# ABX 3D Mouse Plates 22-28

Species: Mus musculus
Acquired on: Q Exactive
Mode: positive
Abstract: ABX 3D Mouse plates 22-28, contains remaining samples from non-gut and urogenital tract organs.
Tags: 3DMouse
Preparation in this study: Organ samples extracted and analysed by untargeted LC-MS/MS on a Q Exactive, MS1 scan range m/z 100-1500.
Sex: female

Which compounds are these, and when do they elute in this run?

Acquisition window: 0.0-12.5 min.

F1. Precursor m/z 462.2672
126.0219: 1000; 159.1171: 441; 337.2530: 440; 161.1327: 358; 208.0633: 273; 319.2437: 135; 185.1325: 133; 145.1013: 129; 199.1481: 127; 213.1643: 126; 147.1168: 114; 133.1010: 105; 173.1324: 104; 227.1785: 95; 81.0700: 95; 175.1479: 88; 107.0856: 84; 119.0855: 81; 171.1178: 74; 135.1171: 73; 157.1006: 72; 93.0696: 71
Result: Ion formula probably C26H40NO4S+. Observed at 3.8 min.
Peak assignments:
  81.0700 C6H9+
  93.0696 C7H9+
  107.0856 C8H11+
  119.0855 C9H11+
  126.0219 C2H8NO3S+
  133.1010 C10H13+
  135.1171 C10H15+
  145.1013 C11H13+
  147.1168 C11H15+
  157.1006 C12H13+
  159.1171 C12H15+
  161.1327 C12H17+
  171.1178 C13H15+
  173.1324 C13H17+
  175.1479 C13H19+
  185.1325 C14H17+
  199.1481 C15H19+
  208.0633 C7H14NO4S+
  213.1643 C16H21+
  227.1785 C17H23+
  319.2437 C24H31+ loss of C2H9NO4S
  337.2530 C24H33O+ loss of C2H7NO3S

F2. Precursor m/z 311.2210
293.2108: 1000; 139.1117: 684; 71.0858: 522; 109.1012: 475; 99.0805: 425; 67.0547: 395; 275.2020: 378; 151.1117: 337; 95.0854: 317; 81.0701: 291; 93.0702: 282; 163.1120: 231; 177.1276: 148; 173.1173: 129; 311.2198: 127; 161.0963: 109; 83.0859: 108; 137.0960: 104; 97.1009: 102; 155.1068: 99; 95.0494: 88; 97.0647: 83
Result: The ion is C18H31O4+. Observed at 4.7 min.
Peak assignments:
  67.0547 C5H7+
  71.0858 C5H11+
  81.0701 C6H9+
  83.0859 C6H11+
  93.0702 C7H9+
  95.0494 C6H7O+
  95.0854 C7H11+
  97.0647 C6H9O+
  97.1009 C7H13+
  99.0805 C6H11O+
  109.1012 C8H13+
  137.0960 C9H13O+ loss of C9H18O3
  139.1117 C9H15O+ loss of C9H16O3
  151.1117 C10H15O+ loss of C8H16O3
  155.1068 C9H15O2+ loss of C9H16O2
  161.0963 C11H13O+ loss of C7H18O3
  163.1120 C11H15O+ loss of C7H16O3
  173.1173 C9H17O3+ loss of C9H14O
  177.1276 C12H17O+ loss of C6H14O3
  275.2020 C18H27O2+ loss of 2 H2O
  293.2108 C18H29O3+ loss of H2O
  311.2198 precursor

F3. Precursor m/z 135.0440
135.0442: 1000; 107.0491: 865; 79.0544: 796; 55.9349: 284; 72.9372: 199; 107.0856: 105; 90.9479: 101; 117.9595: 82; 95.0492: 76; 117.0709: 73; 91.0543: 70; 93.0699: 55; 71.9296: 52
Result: The ion is C8H7O2+. Observed at 2.4 min.
Peak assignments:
  79.0544 C6H7+ loss of C2O2
  91.0543 C7H7+ loss of CO2
  107.0491 C7H7O+ loss of CO
  135.0442 precursor
Chance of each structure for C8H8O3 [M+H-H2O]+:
  Mandelic acid, O=C(O)C(O)c1ccccc1, p=0.36
  something else, p=0.64

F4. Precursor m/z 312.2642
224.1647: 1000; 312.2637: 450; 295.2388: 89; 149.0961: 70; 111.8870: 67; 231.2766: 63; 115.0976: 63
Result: Ion formula probably C17H34N3O2+. Observed at 2.8 min.
Peak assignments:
  149.0961 C10H13O+ loss of C7H21N3O
  224.1647 C13H22NO2+ loss of C4H12N2
  295.2388 C17H31N2O2+ loss of NH3
  312.2637 precursor

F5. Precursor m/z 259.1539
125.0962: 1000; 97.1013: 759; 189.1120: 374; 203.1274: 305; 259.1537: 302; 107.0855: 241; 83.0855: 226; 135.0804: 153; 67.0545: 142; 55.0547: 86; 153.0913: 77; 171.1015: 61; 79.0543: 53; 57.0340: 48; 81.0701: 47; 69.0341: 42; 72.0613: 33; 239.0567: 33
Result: Likely formula C13H22O5 ([M+H]+, ion C13H23O5+). Observed at 3.8 min.
Peak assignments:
  55.0547 C4H7+
  57.0340 C3H5O+
  67.0545 C5H7+ loss of C8H16O5
  69.0341 C4H5O+ loss of C9H18O4
  79.0543 C6H7+ loss of C7H16O5
  81.0701 C6H9+ loss of C7H14O5
  83.0855 C6H11+ loss of C7H12O5
  97.1013 C7H13+ loss of C6H10O5
  107.0855 C8H11+ loss of C5H12O5
  125.0962 C8H13O+ loss of C5H10O4
  135.0804 C9H11O+ loss of C4H12O4
  153.0913 C9H13O2+ loss of C4H10O3
  171.1015 C9H15O3+ loss of C4H8O2
  189.1120 C9H17O4+ loss of C4H6O
  203.1274 C10H19O4+ loss of C3H4O
  259.1537 precursor
Chance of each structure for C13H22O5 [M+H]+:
  COC(=O)CCCCCCCC(=O)OCC1CO1 (in silico), p=0.05
  9-[(3-methyloxiran-2-yl)methoxy]-9-oxononanoic acid, CC1OC1COC(=O)CCCCCCCC(=O)O, p=0.04
  10-(oxiran-2-ylmethoxy)-10-oxodecanoic acid, O=C(O)CCCCCCCCC(=O)OCC1CO1, p=0.03
  something else, p=0.88

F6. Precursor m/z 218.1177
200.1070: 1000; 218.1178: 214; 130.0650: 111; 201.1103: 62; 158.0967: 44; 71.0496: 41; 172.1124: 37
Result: Likely formula C13H15NO2 ([M+H]+, ion C13H16NO2+). Observed at 3.8 min.
Peak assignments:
  71.0496 C4H7O+ loss of C9H9NO
  130.0650 C9H8N+ loss of C4H8O2
  158.0967 C11H12N+ loss of C2H4O2
  200.1070 C13H14NO+ loss of H2O
  218.1178 precursor
Chance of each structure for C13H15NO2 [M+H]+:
  4-(1H-indol-3-yl)-3-methylbutanoic acid, CC(CC(=O)O)Cc1c[nH]c2ccccc12, p=0.15
  1-hydroxy-1-(1H-indol-3-yl)-3-methylbutan-2-one, CC(C)C(=O)C(O)c1c[nH]c2ccccc12, p=0.11
  something else, p=0.74

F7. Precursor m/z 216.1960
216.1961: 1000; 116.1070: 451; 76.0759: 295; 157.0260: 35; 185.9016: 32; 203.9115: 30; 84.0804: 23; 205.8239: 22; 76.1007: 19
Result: Likely formula C12H25NO2 ([M+H]+, ion C12H26NO2+). Observed at 0.5 min.
Peak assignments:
  76.0759 C3H10NO+ loss of C9H16O
  84.0804 C5H10N+ loss of C7H16O2
  116.1070 C6H14NO+ loss of C6H12O
  216.1961 precursor
Chance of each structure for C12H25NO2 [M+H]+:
  1-(2-hydroxypropyl)-2,2,6,6-tetramethylpiperidin-4-ol, CC(O)CN1C(C)(C)CC(O)CC1(C)C, p=0.30
  1-(3-hydroxypropyl)-2,2,6,6-tetramethylpiperidin-4-ol, CC1(C)CC(O)CC(C)(C)N1CCCO (in silico), p=0.08
  1-(2-methoxyethyl)-2,2,6,6-tetramethylpiperidin-4-ol, COCCN1C(C)(C)CC(O)CC1(C)C, p=0.04
  something else, p=0.58

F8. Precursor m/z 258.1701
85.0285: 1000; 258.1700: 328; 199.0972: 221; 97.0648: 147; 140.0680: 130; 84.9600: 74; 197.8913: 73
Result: The ion is C13H24NO4+. Class: Fatty Acyls. Observed at 2.5 min.
Peak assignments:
  85.0285 C4H5O2+ loss of C9H19NO2
  97.0648 C6H9O+ loss of C7H15NO3
  199.0972 C10H15O4+ loss of C3H9N
  258.1700 precursor
